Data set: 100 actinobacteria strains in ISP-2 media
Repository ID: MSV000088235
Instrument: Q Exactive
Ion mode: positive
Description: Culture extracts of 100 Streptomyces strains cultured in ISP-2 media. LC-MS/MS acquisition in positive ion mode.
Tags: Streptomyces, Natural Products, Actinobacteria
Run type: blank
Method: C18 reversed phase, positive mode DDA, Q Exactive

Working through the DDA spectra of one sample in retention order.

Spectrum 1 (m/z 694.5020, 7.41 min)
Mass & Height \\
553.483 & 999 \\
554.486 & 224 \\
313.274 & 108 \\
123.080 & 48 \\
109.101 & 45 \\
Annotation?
The ion is C36H73NO9P+. Likely class: Glycerophospholipids.
Assigned peaks: 553.483 C34H65O5+ loss of C2H8NO4P | 313.274 C19H37O3+ | 123.080 C8H11O+ | 109.101 C8H13+

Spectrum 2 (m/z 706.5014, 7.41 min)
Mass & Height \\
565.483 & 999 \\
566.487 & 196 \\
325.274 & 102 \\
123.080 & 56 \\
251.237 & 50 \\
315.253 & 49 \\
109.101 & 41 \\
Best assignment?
Ion C37H73NO9P+; neutral C37H72NO9P, RDBE 3; structure open.
Assigned peaks: 565.483 C35H65O5+ loss of C2H8NO4P | 325.274 C20H37O3+ | 315.253 C18H35O4+ | 251.237 C17H31O+ | 123.080 C8H11O+ | 109.101 C8H13+

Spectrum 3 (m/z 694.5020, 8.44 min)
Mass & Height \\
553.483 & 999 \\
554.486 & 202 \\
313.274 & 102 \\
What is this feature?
The ion is C36H73NO9P+. Likely class: Glycerophospholipids.
Assigned peaks: 553.483 C34H65O5+ loss of C2H8NO4P | 313.274 C19H37O3+

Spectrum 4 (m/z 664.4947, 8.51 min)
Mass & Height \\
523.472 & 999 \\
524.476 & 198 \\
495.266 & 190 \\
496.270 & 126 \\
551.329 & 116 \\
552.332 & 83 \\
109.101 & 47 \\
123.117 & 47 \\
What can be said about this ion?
Level 3: PE 30:0 | C35H70NO8P | [M+H]+. Only the total of carbons and double bonds is known.
Assigned peaks: 523.472 C33H63O4+ loss of C2H8NO4P | 123.117 C9H15+ | 109.101 C8H13+

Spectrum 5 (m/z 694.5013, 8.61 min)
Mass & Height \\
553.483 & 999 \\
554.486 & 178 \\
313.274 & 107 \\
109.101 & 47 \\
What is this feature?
The ion is C36H73NO9P+. Likely class: Glycerophospholipids.
Assigned peaks: 553.483 C34H65O5+ loss of C2H8NO4P | 313.274 C19H37O3+ | 109.101 C8H13+
